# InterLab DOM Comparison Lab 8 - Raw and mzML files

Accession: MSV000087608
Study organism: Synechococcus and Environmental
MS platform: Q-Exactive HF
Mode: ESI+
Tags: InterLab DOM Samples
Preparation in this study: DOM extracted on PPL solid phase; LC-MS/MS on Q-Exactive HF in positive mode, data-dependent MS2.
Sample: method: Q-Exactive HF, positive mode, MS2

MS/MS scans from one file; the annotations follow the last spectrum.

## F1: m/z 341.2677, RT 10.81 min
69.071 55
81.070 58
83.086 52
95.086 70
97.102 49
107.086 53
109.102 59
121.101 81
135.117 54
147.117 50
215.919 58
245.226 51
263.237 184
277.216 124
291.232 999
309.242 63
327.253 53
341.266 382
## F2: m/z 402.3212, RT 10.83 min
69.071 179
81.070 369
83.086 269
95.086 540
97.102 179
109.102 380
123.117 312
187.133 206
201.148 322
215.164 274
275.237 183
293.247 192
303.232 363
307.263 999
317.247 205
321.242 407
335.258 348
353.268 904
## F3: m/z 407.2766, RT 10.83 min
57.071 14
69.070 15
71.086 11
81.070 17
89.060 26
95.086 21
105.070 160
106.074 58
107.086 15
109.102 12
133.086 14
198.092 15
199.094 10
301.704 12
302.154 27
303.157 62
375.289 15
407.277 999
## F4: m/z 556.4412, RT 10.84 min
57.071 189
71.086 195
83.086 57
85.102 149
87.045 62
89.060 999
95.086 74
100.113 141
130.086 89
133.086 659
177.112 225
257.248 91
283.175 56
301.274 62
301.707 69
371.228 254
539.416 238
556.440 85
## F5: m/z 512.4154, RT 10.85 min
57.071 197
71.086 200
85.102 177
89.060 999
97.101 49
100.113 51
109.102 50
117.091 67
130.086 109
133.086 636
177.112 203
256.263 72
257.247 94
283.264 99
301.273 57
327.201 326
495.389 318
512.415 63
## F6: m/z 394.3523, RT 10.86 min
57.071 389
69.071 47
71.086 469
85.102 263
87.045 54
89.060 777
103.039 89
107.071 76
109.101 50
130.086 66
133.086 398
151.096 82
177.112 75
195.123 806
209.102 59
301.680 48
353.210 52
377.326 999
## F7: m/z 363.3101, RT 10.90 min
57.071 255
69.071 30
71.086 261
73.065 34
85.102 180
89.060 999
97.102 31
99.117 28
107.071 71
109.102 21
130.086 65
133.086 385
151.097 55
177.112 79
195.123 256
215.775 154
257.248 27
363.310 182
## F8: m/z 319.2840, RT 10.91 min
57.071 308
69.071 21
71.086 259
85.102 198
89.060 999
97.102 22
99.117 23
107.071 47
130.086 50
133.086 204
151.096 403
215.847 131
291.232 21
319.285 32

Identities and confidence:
F1 (341.2677): The ion is C20H37O4+. Confidence 1.00.
Peaks:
- 341.266 C20H37O4+ precursor
- 327.253 C19H35O4+ loss of CH2
- 309.242 C19H33O3+ loss of CH4O
- 291.232 C19H31O2+ loss of CH6O2
- 277.216 C18H29O2+ loss of C2H8O2
- 263.237 C18H31O+ loss of C2H6O3
- 245.226 C18H29+ loss of C2H8O4
- 147.117 C11H15+
- 135.117 C10H15+
- 121.101 C9H13+
- 109.102 C8H13+
- 107.086 C8H11+
- 97.102 C7H13+
- 95.086 C7H11+
- 83.086 C6H11+
- 81.070 C6H9+
- 69.071 C5H9+
F2 (402.3212): The ion is C22H44NO5+.
Peaks:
- 353.268 C21H37O4+ loss of CH7NO
- 335.258 C21H35O3+ loss of CH9NO2
- 321.242 C20H33O3+ loss of C2H11NO2
- 317.247 C21H33O2+ loss of CH11NO3
- 307.263 C20H35O2+ loss of C2H9NO3
- 303.232 C20H31O2+ loss of C2H13NO3
- 275.237 C19H31O+
- 215.164 C12H23O3+
- 201.148 C11H21O3+
- 187.133 C10H19O3+
- 123.117 C9H15+
- 109.102 C8H13+
- 97.102 C7H13+
- 95.086 C7H11+
- 83.086 C6H11+
- 81.070 C6H9+
- 69.071 C5H9+
F3 (407.2766): C22H40NaO5+; most likely C22H40O5 as [M+Na]+. No structure assigned. This ion alone may not settle the call.
Peaks:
- 407.277 C22H40NaO5+ precursor
- 199.094 C8H16NaO4+
- 109.102 C8H13+
- 107.086 C8H11+
- 105.070 C8H9+
- 95.086 C7H11+
- 81.070 C6H9+
- 71.086 C5H11+
- 69.070 C5H9+
- 57.071 C4H9+
F4 (556.4412): The ion is C28H62NO9+. Class: Organooxygen compounds.
Peaks:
- 556.440 C28H62NO9+ precursor
- 539.416 C28H59O9+ loss of NH3
- 371.228 C16H35O9+
- 301.274 C18H37O3+
- 283.175 C12H27O7+
- 257.248 C16H33O2+
- 177.112 C8H17O4+
- 133.086 C6H13O3+
- 95.086 C7H11+
- 89.060 C4H9O2+
- 87.045 C4H7O2+
- 85.102 C6H13+
- 83.086 C6H11+
- 71.086 C5H11+
- 57.071 C4H9+
F5 (512.4154): The ion is C26H58NO8+. Class: Organooxygen compounds. Confidence 0.99.
Peaks:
- 512.415 C26H58NO8+ precursor
- 495.389 C26H55O8+ loss of NH3
- 327.201 C14H31O8+
- 257.247 C16H33O2+
- 256.263 C16H34NO+
- 177.112 C8H17O4+
- 133.086 C6H13O3+
- 117.091 C6H13O2+
- 109.102 C8H13+
- 97.101 C7H13+
- 89.060 C4H9O2+
- 85.102 C6H13+
- 71.086 C5H11+
- 57.071 C4H9+
F6 (394.3523): C21H48NO5+; most likely C21H44O5 as [M+NH4]+. No structure assigned. Class: Organooxygen compounds.
Peaks:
- 377.326 C21H45O5+ loss of NH3
- 195.123 C8H19O5+
- 151.096 C6H15O4+
- 109.101 C8H13+
- 107.071 C4H11O3+
- 103.039 C4H7O3+
- 87.045 C4H7O2+
- 85.102 C6H13+
- 71.086 C5H11+
- 69.071 C5H9+
- 57.071 C4H9+
Candidates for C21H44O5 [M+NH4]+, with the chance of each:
- 2-[2-[2-(2-tridecoxyethoxy)ethoxy]ethoxy]ethanol, CCCCCCCCCCCCCOCCOCCOCCOCCO (0.30)
- 2-[2-[2-[2-(11-methyldodecoxy)ethoxy]ethoxy]ethoxy]ethanol, CC(C)CCCCCCCCCCOCCOCCOCCOCCO (0.05)
- not listed (0.65)
F7 (363.3101): Level 3: C20H42O5 | [M+H]+ | 3,6,9,12-Tetraoxatetracosan-1-ol or isomer | CCCCCCCCCCCCOCCOCCOCCOCCO Chain, branch and double-bond positions are not determined.
Peaks:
- 363.310 C20H43O5+ precursor
- 257.248 C16H33O2+
- 195.123 C8H19O5+
- 151.097 C6H15O4+
- 107.071 C4H11O3+
- 99.117 C7H15+
- 97.102 C7H13+
- 85.102 C6H13+
- 73.065 C4H9O+
- 71.086 C5H11+
- 69.071 C5H9+
- 57.071 C4H9+
F8 (319.2840): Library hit: Triethylene Glycol Monododecyl Ether; C18H38O4; [M+H]+; CCCCCCCCCCCCOCCOCCOCCO. Chain isomers are possible.
Peaks:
- 319.285 C18H39O4+ precursor
- 151.096 C6H15O4+
- 107.071 C4H11O3+
- 99.117 C7H15+
- 97.102 C7H13+
- 85.102 C6H13+
- 71.086 C5H11+
- 57.071 C4H9+
